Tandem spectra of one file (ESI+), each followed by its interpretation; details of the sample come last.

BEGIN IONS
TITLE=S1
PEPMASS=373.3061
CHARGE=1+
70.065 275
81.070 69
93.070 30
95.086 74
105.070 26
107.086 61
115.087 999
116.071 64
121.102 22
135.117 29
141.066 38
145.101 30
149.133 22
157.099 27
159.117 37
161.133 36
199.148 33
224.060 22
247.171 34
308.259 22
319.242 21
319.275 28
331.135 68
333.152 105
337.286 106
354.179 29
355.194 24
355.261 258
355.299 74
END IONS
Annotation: Likely formula C20H40N2O4 ([M+H]+, ion C20H41N2O4+). Class: Carboxylic acids and derivatives. Elutes at 307 s.
Assigned peaks: 70.065 = C4H8N+; 81.070 = C6H9+; 95.086 = C7H11+; 107.086 = C8H11+; 115.087 = C5H11N2O+; 116.071 = C5H10NO2+; 337.286 = C20H37N2O2+ loss of 2 H2O

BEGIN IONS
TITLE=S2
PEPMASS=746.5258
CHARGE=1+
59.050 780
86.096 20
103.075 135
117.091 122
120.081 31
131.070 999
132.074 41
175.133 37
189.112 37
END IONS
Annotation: Likely formula C36H72O14 ([M+NH4]+, ion C36H76NO14+). Class: Organooxygen compounds. Elutes at 351 s.
Assigned peaks: 59.050 = C3H7O+; 103.075 = C5H11O2+; 117.091 = C6H13O2+; 131.070 = C6H11O3+
Structure candidates for C36H72O14 [M+NH4]+, most likely first: CC(O)COC(C)COC(C)COC(C)COC(C)COC(C)COC(C)COC(C)COC(C)COC(C)COC(C)COCCC(=O)O, p=16%; other, p=84%

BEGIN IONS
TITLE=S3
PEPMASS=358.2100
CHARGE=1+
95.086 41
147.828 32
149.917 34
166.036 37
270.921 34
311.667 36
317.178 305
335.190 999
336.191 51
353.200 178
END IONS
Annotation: No annotation. Elutes at 381 s.

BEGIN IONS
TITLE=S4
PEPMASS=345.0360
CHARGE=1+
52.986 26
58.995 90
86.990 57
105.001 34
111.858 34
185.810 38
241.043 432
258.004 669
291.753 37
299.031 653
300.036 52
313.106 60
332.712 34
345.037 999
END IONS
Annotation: Likely formula C16H12N2O3S2 ([M+H]+, ion C16H13N2O3S2+). Elutes at 296 s.
Assigned peaks: 58.995 = C2H3S+; 86.990 = C3H3OS+; 105.001 = C3H5O2S+; 241.043 = C13H9N2OS+; 258.004 = C13H8NOS2+ loss of C3H5NO2; 299.031 = C15H11N2OS2+ loss of CH2O2; 345.037 = precursor
Structure candidates for C16H12N2O3S2 [M+H]+, most likely first: O=C(O)C1CSC(C2=NC3=CC(C=c4cc(O)ccc4=C3)S2)=N1, p=12%; COc1ccc2c(ccc3nc(C4=NC(C(=O)O)CS4)sc32)c1 (in silico), p=10%; O=C(O)C1CSC(c2cc(O)c3c(c2)Sc2ccccc2N3)=N1 (in silico), p=3%; other, p=75%

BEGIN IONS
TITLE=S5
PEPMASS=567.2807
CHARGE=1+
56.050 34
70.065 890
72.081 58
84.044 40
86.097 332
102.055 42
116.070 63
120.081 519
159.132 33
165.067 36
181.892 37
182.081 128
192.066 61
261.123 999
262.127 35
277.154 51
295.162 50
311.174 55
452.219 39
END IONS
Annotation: Likely formula C30H38N4O7 ([M+H]+, ion C30H39N4O7+). Class: Carboxylic acids and derivatives. Elutes at 243 s.
Assigned peaks: 70.065 = C4H8N+; 72.081 = C4H10N+; 84.044 = C4H6NO+; 86.097 = C5H12N+; 102.055 = C4H8NO2+; 116.070 = C5H10NO2+; 120.081 = C8H10N+; 182.081 = C9H12NO3+; 192.066 = C10H10NO3+; 261.123 = C14H17N2O3+; 277.154 = C15H21N2O3+; 295.162 = C10H23N4O6+

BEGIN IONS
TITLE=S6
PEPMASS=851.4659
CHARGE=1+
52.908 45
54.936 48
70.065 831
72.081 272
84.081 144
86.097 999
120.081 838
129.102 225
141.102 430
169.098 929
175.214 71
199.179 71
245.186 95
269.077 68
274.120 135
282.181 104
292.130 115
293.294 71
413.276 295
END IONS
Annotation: Ion formula C43H63N8O10+; adduct and structure open. Elutes at 239 s.
Assigned peaks: 70.065 = C4H8N+; 72.081 = C4H10N+; 84.081 = C5H10N+; 86.097 = C5H12N+; 120.081 = C8H10N+; 129.102 = C6H13N2O+; 141.102 = C7H13N2O+; 169.098 = C8H13N2O2+; 245.186 = C12H25N2O3+; 269.077 = C11H13N2O6+; 274.120 = C14H16N3O3+; 282.181 = C14H24N3O3+; 293.294 = C19H37N2+

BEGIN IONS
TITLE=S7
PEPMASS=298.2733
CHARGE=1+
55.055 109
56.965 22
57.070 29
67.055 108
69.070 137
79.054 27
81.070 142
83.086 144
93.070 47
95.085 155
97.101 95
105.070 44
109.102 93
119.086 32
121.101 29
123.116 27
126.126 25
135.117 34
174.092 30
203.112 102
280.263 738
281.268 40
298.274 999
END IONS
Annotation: Ion formula C18H36NO2+; adduct and structure open. Elutes at 295 s.
Assigned peaks: 55.055 = C4H7+; 67.055 = C5H7+; 69.070 = C5H9+; 81.070 = C6H9+; 83.086 = C6H11+; 93.070 = C7H9+; 95.085 = C7H11+; 97.101 = C7H13+; 105.070 = C8H9+; 109.102 = C8H13+; 119.086 = C9H11+; 135.117 = C10H15+; 280.263 = C18H34NO+ loss of H2O; 298.274 = precursor

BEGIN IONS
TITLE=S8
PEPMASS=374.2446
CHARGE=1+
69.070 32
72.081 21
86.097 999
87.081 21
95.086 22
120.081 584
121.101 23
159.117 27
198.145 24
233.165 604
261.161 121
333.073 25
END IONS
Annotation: Ion formula C21H32N3O3+; adduct and structure open. Elutes at 230 s.
Assigned peaks: 86.097 = C5H12N+; 120.081 = C8H10N+; 233.165 = C14H21N2O+; 261.161 = C15H21N2O2+

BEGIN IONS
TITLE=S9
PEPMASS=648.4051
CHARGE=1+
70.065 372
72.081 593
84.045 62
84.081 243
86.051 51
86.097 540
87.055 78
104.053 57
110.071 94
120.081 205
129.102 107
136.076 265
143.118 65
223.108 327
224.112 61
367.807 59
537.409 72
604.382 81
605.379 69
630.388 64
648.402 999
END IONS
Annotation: Likely formula C30H55N7O7 ([M+Na]+, ion C30H55N7NaO7+). Class: Carboxylic acids and derivatives. This ion alone may not settle the call. Elutes at 229 s.
Assigned peaks: 70.065 = C4H8N+; 72.081 = C4H10N+; 84.045 = C4H6NO+; 84.081 = C5H10N+; 86.097 = C5H12N+; 87.055 = C3H7N2O+; 110.071 = C5H8N3+; 120.081 = C8H10N+; 129.102 = C6H13N2O+; 136.076 = C8H10NO+; 143.118 = C7H15N2O+; 223.108 = C11H15N2O3+; 605.379 = C29H52N5NaO7+•; 648.402 = precursor

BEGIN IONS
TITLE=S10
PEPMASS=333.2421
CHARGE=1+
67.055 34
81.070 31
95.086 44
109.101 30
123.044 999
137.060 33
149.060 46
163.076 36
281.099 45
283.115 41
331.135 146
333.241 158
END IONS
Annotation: Ion formula C21H33O3+; adduct and structure open. Elutes at 378 s.
Assigned peaks: 95.086 = C7H11+; 123.044 = C7H7O2+; 149.060 = C9H9O2+; 333.241 = precursor

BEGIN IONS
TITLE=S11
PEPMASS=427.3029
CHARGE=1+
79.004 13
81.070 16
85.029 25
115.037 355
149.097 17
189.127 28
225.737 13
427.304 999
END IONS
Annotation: Likely formula C22H44O6 ([M+Na]+, ion C22H44NaO6+). Elutes at 378 s.
Assigned peaks: 81.070 = C6H9+; 85.029 = C4H5O2+; 115.037 = C3H8NaO3+; 149.097 = C10H13O+; 189.127 = C13H17O+; 427.304 = precursor

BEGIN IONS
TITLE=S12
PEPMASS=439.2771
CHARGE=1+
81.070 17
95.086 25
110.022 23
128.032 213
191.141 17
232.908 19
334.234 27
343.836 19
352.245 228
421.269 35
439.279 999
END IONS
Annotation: Likely formula C21H40N2O6 ([M+Na]+, ion C21H40N2NaO6+). Class: Carboxylic acids and derivatives. Elutes at 362 s.
Assigned peaks: 81.070 = C6H9+; 95.086 = C7H11+; 110.022 = C3H5NNaO2+; 128.032 = C3H7NNaO3+; 191.141 = C11H20NaO+; 334.234 = C18H33NNaO3+; 352.245 = C18H35NNaO4+ loss of C3H5NO2; 421.269 = C21H38N2NaO5+ loss of H2O; 439.279 = precursor
Structure candidates for C21H40N2O6 [M+Na]+, most likely first: CCCCCCCCCCCCCC(O)CC(=O)NCC(=O)NC(CO)C(=O)O (in silico), p=7%; CC(C)CCCCCCCCCCC(O)CC(=O)NCC(=O)NC(CO)C(=O)O (in silico), p=5%; other, p=88%

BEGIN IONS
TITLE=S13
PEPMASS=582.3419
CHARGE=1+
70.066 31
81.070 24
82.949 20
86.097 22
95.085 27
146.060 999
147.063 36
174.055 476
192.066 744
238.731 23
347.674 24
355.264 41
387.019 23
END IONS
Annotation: Likely formula C34H47NO7 ([M+H]+, ion C34H48NO7+). Class: Steroids and steroid derivatives. Elutes at 327 s.
Assigned peaks: 146.060 = C9H8NO+; 174.055 = C10H8NO2+; 192.066 = C10H10NO3+; 355.264 = C24H35O2+
Structure candidates for C34H47NO7 [M+H]+, most likely first: CC(CCC(=O)O)C1CCC2C3C(O)CC4CC(OC(=O)CC5C(=O)Nc6ccccc65)CCC4(C)C3CC(O)C12C (in silico), p=17%; other, p=83%

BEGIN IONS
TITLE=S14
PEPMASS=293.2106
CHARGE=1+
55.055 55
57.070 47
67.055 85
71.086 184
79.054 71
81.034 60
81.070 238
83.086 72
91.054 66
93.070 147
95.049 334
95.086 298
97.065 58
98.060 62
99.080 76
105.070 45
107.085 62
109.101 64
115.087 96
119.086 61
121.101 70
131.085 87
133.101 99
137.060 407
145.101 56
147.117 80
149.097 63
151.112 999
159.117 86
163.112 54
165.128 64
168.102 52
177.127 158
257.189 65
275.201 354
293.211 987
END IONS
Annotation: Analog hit: FA 18:3;O | [M+H]+ | delta -2.0157 | -H2. Formula C18H28O3, [M+H]+. The link is tentative. Elutes at 251 s.
Assigned peaks: 55.055 = C4H7+; 57.070 = C4H9+; 67.055 = C5H7+; 71.086 = C5H11+; 79.054 = C6H7+; 81.034 = C5H5O+; 81.070 = C6H9+; 83.086 = C6H11+; 91.054 = C7H7+; 93.070 = C7H9+; 95.049 = C6H7O+; 95.086 = C7H11+; 97.065 = C6H9O+; 99.080 = C6H11O+; 105.070 = C8H9+; 107.085 = C8H11+; 109.101 = C8H13+; 119.086 = C9H11+; 121.101 = C9H13+; 131.085 = C10H11+; 133.101 = C10H13+; 145.101 = C11H13+; 147.117 = C11H15+; 149.097 = C10H13O+; 151.112 = C10H15O+; 159.117 = C12H15+; 163.112 = C11H15O+; 165.128 = C11H17O+; 177.127 = C12H17O+; 275.201 = C18H27O2+ loss of H2O; 293.211 = precursor

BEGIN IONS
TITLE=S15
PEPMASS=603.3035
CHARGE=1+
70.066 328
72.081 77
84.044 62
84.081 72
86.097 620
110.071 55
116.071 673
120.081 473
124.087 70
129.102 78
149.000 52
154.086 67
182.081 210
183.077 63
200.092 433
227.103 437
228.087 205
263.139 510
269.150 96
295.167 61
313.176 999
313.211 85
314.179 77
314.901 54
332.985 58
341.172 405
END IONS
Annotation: Likely formula C30H42N4O9 ([M+H]+, ion C30H43N4O9+). Elutes at 242 s.
Assigned peaks: 70.066 = C4H8N+; 72.081 = C4H10N+; 84.044 = C4H6NO+; 84.081 = C5H10N+; 86.097 = C5H12N+; 110.071 = C5H8N3+; 116.071 = C5H10NO2+; 120.081 = C8H10N+; 124.087 = C6H10N3+; 129.102 = C6H13N2O+; 154.086 = C8H12NO2+; 182.081 = C9H12NO3+; 183.077 = C8H11N2O3+; 200.092 = C9H14NO4+; 227.103 = C10H15N2O4+; 228.087 = C10H14NO5+; 263.139 = C14H19N2O3+; 269.150 = C13H21N2O4+; 313.176 = C15H25N2O5+; 341.172 = C16H25N2O6+

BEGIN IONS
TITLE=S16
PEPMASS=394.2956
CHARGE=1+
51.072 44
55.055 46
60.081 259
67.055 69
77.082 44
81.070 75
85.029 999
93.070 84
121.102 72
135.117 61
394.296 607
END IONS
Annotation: Ion formula C23H40NO4+; adduct and structure open. Class: Fatty Acyls. Elutes at 335 s.
Assigned peaks: 55.055 = C4H7+; 60.081 = C3H10N+; 67.055 = C5H7+; 81.070 = C6H9+; 85.029 = C4H5O2+; 93.070 = C7H9+; 121.102 = C9H13+; 135.117 = C10H15+; 394.296 = precursor

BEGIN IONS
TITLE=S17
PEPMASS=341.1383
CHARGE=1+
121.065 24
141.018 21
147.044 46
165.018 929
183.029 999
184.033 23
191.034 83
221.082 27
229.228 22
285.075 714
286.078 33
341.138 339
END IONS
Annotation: Putatively 8-Prenylnaringenin (C20H20O5, [M+H]+): CC(C)=CCc1c(O)cc(O)c2c1OC(c1ccc(O)cc1)CC2=O A positional isomer or stereoisomer could give the same spectrum. Elutes at 317 s.
Assigned peaks: 121.065 = C8H9O+; 147.044 = C9H7O2+; 165.018 = C8H5O4+; 183.029 = C8H7O5+; 191.034 = C10H7O4+; 285.075 = C16H13O5+ loss of C4H8; 341.138 = precursor

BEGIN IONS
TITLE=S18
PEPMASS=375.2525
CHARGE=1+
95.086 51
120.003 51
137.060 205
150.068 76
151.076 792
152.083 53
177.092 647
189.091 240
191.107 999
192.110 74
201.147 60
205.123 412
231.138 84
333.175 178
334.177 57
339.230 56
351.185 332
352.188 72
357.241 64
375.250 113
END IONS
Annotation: Ion formula C23H35O4+; adduct and structure open. Elutes at 391 s.
Assigned peaks: 95.086 = C7H11+; 137.060 = C8H9O2+; 151.076 = C9H11O2+; 177.092 = C11H13O2+; 189.091 = C12H13O2+; 191.107 = C12H15O2+; 205.123 = C13H17O2+; 231.138 = C15H19O2+; 357.241 = C23H33O3+ loss of H2O; 375.250 = precursor

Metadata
Sample origin: Mus musculus
Instrument: Q Exactive
Preparation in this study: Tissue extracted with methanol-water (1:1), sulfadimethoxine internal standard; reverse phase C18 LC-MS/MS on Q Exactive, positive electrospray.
Extract: methanol-water (1:1)
Method: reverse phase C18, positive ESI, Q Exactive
Project: ABX 3D Mouse Plates 1-16
Keywords: 3DMouse
Repository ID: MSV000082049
